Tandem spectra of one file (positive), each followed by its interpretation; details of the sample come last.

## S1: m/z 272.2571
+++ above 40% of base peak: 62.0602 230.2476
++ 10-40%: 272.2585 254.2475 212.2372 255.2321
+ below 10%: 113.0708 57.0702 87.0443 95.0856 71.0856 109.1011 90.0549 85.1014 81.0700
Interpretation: Fragments are those of a N-acylethanolamine. Mass fits NAE 14:0, C16H33NO2, as [M+H]+. RT 7.3 min.
Assigned peaks: 272.2585 = precursor; 255.2321 = C16H31O2+; 254.2475 = C16H32NO+; 230.2476 = C14H32NO+; 212.2372 = C14H30N+; 109.1011 = C8H13+; 95.0856 = C7H11+; 87.0443 = C4H7O2+; 71.0856 = C5H11+; 62.0602 = C2H8NO+; 57.0702 = C4H9+

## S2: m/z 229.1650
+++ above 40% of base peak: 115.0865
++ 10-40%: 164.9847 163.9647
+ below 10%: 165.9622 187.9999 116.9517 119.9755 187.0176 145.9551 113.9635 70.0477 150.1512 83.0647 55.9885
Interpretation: The ion is C10H21N4O2+. RT 7.3 min.
Assigned peaks: 115.0865 = C5H11N2O+

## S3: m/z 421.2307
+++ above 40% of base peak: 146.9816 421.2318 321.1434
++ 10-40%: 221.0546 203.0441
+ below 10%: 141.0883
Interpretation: Ion C18H39NaO7P+, likely [M+Na]+ of C18H39O7P; structure open. Class: Organic phosphoric acids and derivatives. RT 7.4 min.
Assigned peaks: 421.2318 = precursor; 321.1434 = C12H27NaO6P+; 221.0546 = C6H15NaO5P+; 203.0441 = C6H13NaO4P+; 146.9816 = C2H5NaO4P+; 141.0883 = C6H14NaO2+
Candidates for C18H39O7P [M+Na]+, with the chance of each: Tri(butoxyethyl)phosphate, CCCCOCCOP(=O)(OCCOCCCC)OCCOCCCC (0.17); other (0.83)

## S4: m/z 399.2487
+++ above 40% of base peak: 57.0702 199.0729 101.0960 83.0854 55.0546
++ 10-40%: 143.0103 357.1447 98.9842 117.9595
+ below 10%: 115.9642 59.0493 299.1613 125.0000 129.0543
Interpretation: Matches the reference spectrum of Tri(butoxyethyl)phosphate. Formula C18H39O7P, ion [M+H]+, structure CCCCOCCOP(=O)(OCCOCCCC)OCCOCCCC. Compound class: Organic acids and derivatives > Organic phosphoric acids and derivatives. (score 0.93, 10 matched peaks). RT 7.4 min.
Assigned peaks: 299.1613 = C12H28O6P+; 199.0729 = C6H16O5P+; 143.0103 = C2H8O5P+; 125.0000 = C2H6O4P+; 101.0960 = C6H13O+; 98.9842 = H4O4P+; 83.0854 = C6H11+; 59.0493 = C3H7O+; 57.0702 = C4H9+; 55.0546 = C4H7+

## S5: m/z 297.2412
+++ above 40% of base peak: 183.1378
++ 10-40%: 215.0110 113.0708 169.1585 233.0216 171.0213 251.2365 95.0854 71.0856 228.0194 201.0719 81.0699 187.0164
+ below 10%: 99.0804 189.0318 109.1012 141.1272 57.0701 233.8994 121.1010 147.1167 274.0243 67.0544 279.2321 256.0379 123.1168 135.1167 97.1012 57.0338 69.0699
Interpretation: The ion is C18H33O3+. RT 7.6 min.
Assigned peaks: 279.2321 = C18H31O2+; 251.2365 = C17H31O+; 183.1378 = C11H19O2+; 169.1585 = C11H21O+; 147.1167 = C11H15+; 141.1272 = C9H17O+; 123.1168 = C9H15+; 121.1010 = C9H13+; 109.1012 = C8H13+; 99.0804 = C6H11O+; 95.0854 = C7H11+; 81.0699 = C6H9+; 71.0856 = C5H11+; 67.0544 = C5H7+; 57.0701 = C4H9+

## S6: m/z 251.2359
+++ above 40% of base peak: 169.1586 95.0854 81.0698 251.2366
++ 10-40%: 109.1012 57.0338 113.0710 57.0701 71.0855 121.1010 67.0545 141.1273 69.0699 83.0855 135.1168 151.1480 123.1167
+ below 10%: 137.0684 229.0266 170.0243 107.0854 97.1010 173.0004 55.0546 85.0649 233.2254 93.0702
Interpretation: The ion is C17H31O+. RT 7.6 min.
Assigned peaks: 251.2366 = precursor; 169.1586 = C11H21O+; 151.1480 = C11H19+; 141.1273 = C9H17O+; 135.1168 = C10H15+; 123.1167 = C9H15+; 121.1010 = C9H13+; 109.1012 = C8H13+; 107.0854 = C8H11+; 97.1010 = C7H13+; 95.0854 = C7H11+; 83.0855 = C6H11+; 81.0698 = C6H9+; 71.0855 = C5H11+; 69.0699 = C5H9+; 67.0545 = C5H7+; 57.0701 = C4H9+; 57.0338 = C3H5O+; 55.0546 = C4H7+

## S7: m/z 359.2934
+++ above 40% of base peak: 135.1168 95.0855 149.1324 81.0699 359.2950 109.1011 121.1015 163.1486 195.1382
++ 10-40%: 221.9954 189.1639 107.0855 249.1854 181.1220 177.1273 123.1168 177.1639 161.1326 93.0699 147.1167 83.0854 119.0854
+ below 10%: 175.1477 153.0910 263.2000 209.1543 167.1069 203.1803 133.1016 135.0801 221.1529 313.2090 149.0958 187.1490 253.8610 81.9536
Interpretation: Level 2: Lithocholic acid | C24H40O3 | [M+H-H2O]+ | CC(CCC(=O)O)C1CCC2C3CCC4CC(O)CCC4(C)C3CCC12C. Belongs to Lipids and lipid-like molecules > Steroids and steroid derivatives. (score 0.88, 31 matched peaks). RT 7.7 min.
Assigned peaks: 359.2950 = precursor; 263.2000 = C17H27O2+; 249.1854 = C16H25O2+; 221.1529 = C14H21O2+; 209.1543 = C13H21O2+; 195.1382 = C12H19O2+; 189.1639 = C14H21+; 181.1220 = C11H17O2+; 177.1639 = C13H21+; 177.1273 = C12H17O+; 175.1477 = C13H19+; 167.1069 = C10H15O2+; 163.1486 = C12H19+; 161.1326 = C12H17+; 153.0910 = C9H13O2+; 149.1324 = C11H17+; 149.0958 = C10H13O+; 147.1167 = C11H15+; 135.1168 = C10H15+; 135.0801 = C9H11O+; 133.1016 = C10H13+; 123.1168 = C9H15+; 121.1015 = C9H13+; 119.0854 = C9H11+; 109.1011 = C8H13+; 107.0855 = C8H11+; 95.0855 = C7H11+; 93.0699 = C7H9+; 83.0854 = C6H11+; 81.0699 = C6H9+

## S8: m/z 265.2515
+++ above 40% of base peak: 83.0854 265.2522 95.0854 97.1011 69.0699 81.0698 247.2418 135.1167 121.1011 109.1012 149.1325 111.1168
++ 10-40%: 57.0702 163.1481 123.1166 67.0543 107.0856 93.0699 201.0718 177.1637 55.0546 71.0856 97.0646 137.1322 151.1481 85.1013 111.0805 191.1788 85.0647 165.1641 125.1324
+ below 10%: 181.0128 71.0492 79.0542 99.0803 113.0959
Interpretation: [M+H-H2O]+ of FA 18:1, C18H34O2; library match, given at the level the spectrum supports. The chain is known only by its carbons and double bonds. RT 7.7 min.
Assigned peaks: 265.2522 = precursor; 247.2418 = C18H31+; 191.1788 = C14H23+; 177.1637 = C13H21+; 165.1641 = C12H21+; 163.1481 = C12H19+; 151.1481 = C11H19+; 149.1325 = C11H17+; 137.1322 = C10H17+; 135.1167 = C10H15+; 125.1324 = C9H17+; 123.1166 = C9H15+; 121.1011 = C9H13+; 111.1168 = C8H15+; 111.0805 = C7H11O+; 109.1012 = C8H13+; 107.0856 = C8H11+; 99.0803 = C6H11O+; 97.1011 = C7H13+; 97.0646 = C6H9O+; 95.0854 = C7H11+; 93.0699 = C7H9+; 85.1013 = C6H13+; 85.0647 = C5H9O+; 83.0854 = C6H11+; 81.0698 = C6H9+; 79.0542 = C6H7+; 71.0856 = C5H11+; 71.0492 = C4H7O+; 69.0699 = C5H9+; 67.0543 = C5H7+; 57.0702 = C4H9+; 55.0546 = C4H7+

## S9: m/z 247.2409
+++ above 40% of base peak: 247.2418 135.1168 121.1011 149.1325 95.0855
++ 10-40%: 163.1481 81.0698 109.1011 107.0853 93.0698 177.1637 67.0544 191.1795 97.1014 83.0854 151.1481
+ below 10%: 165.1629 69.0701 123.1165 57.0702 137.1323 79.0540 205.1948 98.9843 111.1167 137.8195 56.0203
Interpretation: The ion is C18H31+. RT 7.7 min.
Assigned peaks: 247.2418 = precursor; 205.1948 = C15H25+; 191.1795 = C14H23+; 177.1637 = C13H21+; 165.1629 = C12H21+; 163.1481 = C12H19+; 151.1481 = C11H19+; 149.1325 = C11H17+; 137.1323 = C10H17+; 135.1168 = C10H15+; 123.1165 = C9H15+; 121.1011 = C9H13+; 109.1011 = C8H13+; 107.0853 = C8H11+; 97.1014 = C7H13+; 95.0855 = C7H11+; 93.0698 = C7H9+; 83.0854 = C6H11+; 81.0698 = C6H9+; 79.0540 = C6H7+; 69.0701 = C5H9+; 67.0544 = C5H7+; 57.0702 = C4H9+

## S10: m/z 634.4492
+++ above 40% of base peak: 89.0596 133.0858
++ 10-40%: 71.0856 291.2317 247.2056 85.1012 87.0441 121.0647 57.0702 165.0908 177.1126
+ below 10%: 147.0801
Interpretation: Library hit: Nonoxynol-9; C33H60O10; [M+NH4]+; CCCCCCCCCc1ccc(OCCOCCOCCOCCOCCOCCOCCOCCOCCO)cc1. No standard was run, so an isomer is possible. RT 7.8 min.
Assigned peaks: 291.2317 = C19H31O2+; 247.2056 = C17H27O+; 177.1126 = C8H17O4+; 165.0908 = C10H13O2+; 147.0801 = C10H11O+; 133.0858 = C6H13O3+; 121.0647 = C8H9O+; 89.0596 = C4H9O2+; 87.0441 = C4H7O2+; 85.1012 = C6H13+; 71.0856 = C5H11+; 57.0702 = C4H9+

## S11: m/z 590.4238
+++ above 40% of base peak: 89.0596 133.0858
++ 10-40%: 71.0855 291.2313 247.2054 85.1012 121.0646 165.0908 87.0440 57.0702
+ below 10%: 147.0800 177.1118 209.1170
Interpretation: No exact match. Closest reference: Nonoxynol-9, CCCCCCCCCc1ccc(OCCOCCOCCOCCOCCOCCOCCOCCOCCO)cc1 ([M+NH4]+ 634.4525), shifted by -44.0262 (-C2H4O). Ion C31H60NO9+, neutral C31H56O9. RT 7.8 min.
Assigned peaks: 291.2313 = C19H31O2+; 247.2054 = C17H27O+; 209.1170 = C12H17O3+; 165.0908 = C10H13O2+; 147.0800 = C10H11O+; 121.0646 = C8H9O+; 87.0440 = C4H7O2+; 85.1012 = C6H13+; 71.0855 = C5H11+; 57.0702 = C4H9+

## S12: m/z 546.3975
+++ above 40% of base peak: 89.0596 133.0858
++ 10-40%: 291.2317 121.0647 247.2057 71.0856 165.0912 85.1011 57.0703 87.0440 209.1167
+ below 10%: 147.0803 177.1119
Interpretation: Ion C29H56NO8+, likely [M+NH4]+ of C29H52O8; structure open. Class: Phenol ethers. RT 7.8 min.
Assigned peaks: 291.2317 = C19H31O2+; 247.2057 = C17H27O+; 209.1167 = C12H17O3+; 165.0912 = C10H13O2+; 147.0803 = C10H11O+; 121.0647 = C8H9O+; 87.0440 = C4H7O2+; 85.1011 = C6H13+; 71.0856 = C5H11+; 57.0703 = C4H9+
Candidates for C29H52O8 [M+NH4]+, with the chance of each: CCCCCCCCCc1ccc(OCCOCCOCCOCCOCCOCCOCCO)cc1 (0.49); CCCCCCC(C)(C)c1ccc(OCCOCCOCCOCCOCCOCCOCCO)cc1 (0.06); CCC(C)CCC(CC)c1ccc(OCCOCCOCCOCCOCCOCCOCCO)cc1 (0.05); CC(C)CCCCCCc1ccc(OCCOCCOCCOCCOCCOCCOCCO)cc1 (0.03); other (0.37)

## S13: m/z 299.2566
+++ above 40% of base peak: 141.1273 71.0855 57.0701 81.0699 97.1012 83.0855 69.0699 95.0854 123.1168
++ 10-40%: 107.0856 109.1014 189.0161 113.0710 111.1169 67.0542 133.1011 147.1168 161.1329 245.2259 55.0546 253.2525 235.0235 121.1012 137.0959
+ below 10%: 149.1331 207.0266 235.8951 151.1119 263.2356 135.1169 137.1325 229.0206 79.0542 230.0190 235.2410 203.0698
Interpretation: The ion is C18H35O3+. RT 7.9 min.
Assigned peaks: 253.2525 = C17H33O+; 245.2259 = C18H29+; 235.2410 = C17H31+; 161.1329 = C12H17+; 151.1119 = C10H15O+; 149.1331 = C11H17+; 147.1168 = C11H15+; 141.1273 = C9H17O+; 137.1325 = C10H17+; 137.0959 = C9H13O+; 135.1169 = C10H15+; 133.1011 = C10H13+; 123.1168 = C9H15+; 121.1012 = C9H13+; 111.1169 = C8H15+; 109.1014 = C8H13+; 107.0856 = C8H11+; 97.1012 = C7H13+; 95.0854 = C7H11+; 83.0855 = C6H11+; 81.0699 = C6H9+; 79.0542 = C6H7+; 71.0855 = C5H11+; 69.0699 = C5H9+; 67.0542 = C5H7+; 57.0701 = C4H9+; 55.0546 = C4H7+

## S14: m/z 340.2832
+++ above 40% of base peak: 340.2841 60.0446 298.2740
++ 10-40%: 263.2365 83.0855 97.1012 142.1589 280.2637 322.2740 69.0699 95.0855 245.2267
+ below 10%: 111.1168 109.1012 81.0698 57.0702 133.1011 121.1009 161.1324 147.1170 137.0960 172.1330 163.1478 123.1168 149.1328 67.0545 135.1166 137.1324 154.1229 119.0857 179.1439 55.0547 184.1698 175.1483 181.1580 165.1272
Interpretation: Ion C20H38NO3+, likely [M+H]+ of C20H37NO3; structure open. Class: Fatty Acyls. RT 8.0 min.
Assigned peaks: 340.2841 = precursor; 322.2740 = C20H36NO2+; 298.2740 = C18H36NO2+; 280.2637 = C18H34NO+; 263.2365 = C18H31O+; 245.2267 = C18H29+; 179.1439 = C12H19O+; 172.1330 = C9H18NO2+; 163.1478 = C12H19+; 161.1324 = C12H17+; 154.1229 = C9H16NO+; 149.1328 = C11H17+; 147.1170 = C11H15+; 142.1589 = C9H20N+; 137.1324 = C10H17+; 137.0960 = C9H13O+; 135.1166 = C10H15+; 133.1011 = C10H13+; 123.1168 = C9H15+; 121.1009 = C9H13+; 119.0857 = C9H11+; 111.1168 = C8H15+; 109.1012 = C8H13+; 97.1012 = C7H13+; 95.0855 = C7H11+; 83.0855 = C6H11+; 81.0698 = C6H9+; 69.0699 = C5H9+; 67.0545 = C5H7+; 60.0446 = C2H6NO+; 57.0702 = C4H9+; 55.0547 = C4H7+

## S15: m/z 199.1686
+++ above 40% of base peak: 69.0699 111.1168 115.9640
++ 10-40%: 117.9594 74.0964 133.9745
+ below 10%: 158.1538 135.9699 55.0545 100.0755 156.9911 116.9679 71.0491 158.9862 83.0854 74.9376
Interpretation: The ion is C12H23O2+. RT 8.1 min.
Assigned peaks: 111.1168 = C8H15+; 71.0491 = C4H7O+; 69.0699 = C5H9+; 55.0545 = C4H7+

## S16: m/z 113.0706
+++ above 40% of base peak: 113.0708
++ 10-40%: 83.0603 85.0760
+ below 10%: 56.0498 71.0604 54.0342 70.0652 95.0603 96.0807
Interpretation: The ion is C5H9N2O+. RT 8.1 min.
Assigned peaks: 113.0708 = precursor; 95.0603 = C5H7N2+; 85.0760 = C4H9N2+; 83.0603 = C4H7N2+; 71.0604 = C3H7N2+; 70.0652 = C4H8N+; 56.0498 = C3H6N+; 54.0342 = C3H4N+

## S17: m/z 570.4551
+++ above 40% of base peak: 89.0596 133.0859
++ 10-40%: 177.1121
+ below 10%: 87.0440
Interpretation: Ion C29H64NO9+, likely [M+NH4]+ of C29H60O9; structure open. Class: Organooxygen compounds. RT 8.3 min.
Assigned peaks: 177.1121 = C8H17O4+; 133.0859 = C6H13O3+; 89.0596 = C4H9O2+; 87.0440 = C4H7O2+
Candidates for C29H60O9 [M+NH4]+, with the chance of each: CCCCCCCCCCCC(C)OCCOCCOCCOCCOCCOCCOCCOCCO (0.26); CCCCCCCCCCCCCOCCOCCOCCOCCOCCOCCOCCOCCO (0.14); CCCCCCCCCCC(CC)OCCOCCOCCOCCOCCOCCOCCOCCO (in silico) (0.04); CCCCCCC(CCCCCC)OCCOCCOCCOCCOCCOCCOCCOCCO (in silico) (0.03); other (0.53)

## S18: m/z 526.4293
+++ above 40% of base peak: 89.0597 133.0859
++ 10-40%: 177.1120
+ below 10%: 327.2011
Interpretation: Ion C27H60NO8+, likely [M+NH4]+ of C27H56O8; structure open. Class: Organooxygen compounds. RT 8.4 min.
Candidates for C27H56O8 [M+NH4]+, with the chance of each: CCCCCCCCCCCCCOCCOCCOCCOCCOCCOCCOCCO (0.19); CCCCCCCCCCCC(C)OCCOCCOCCOCCOCCOCCOCCO (in silico) (0.10); other (0.71)

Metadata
Sample origin: Nasua nasua
Mass spectrometer: Q Exactive
Preparation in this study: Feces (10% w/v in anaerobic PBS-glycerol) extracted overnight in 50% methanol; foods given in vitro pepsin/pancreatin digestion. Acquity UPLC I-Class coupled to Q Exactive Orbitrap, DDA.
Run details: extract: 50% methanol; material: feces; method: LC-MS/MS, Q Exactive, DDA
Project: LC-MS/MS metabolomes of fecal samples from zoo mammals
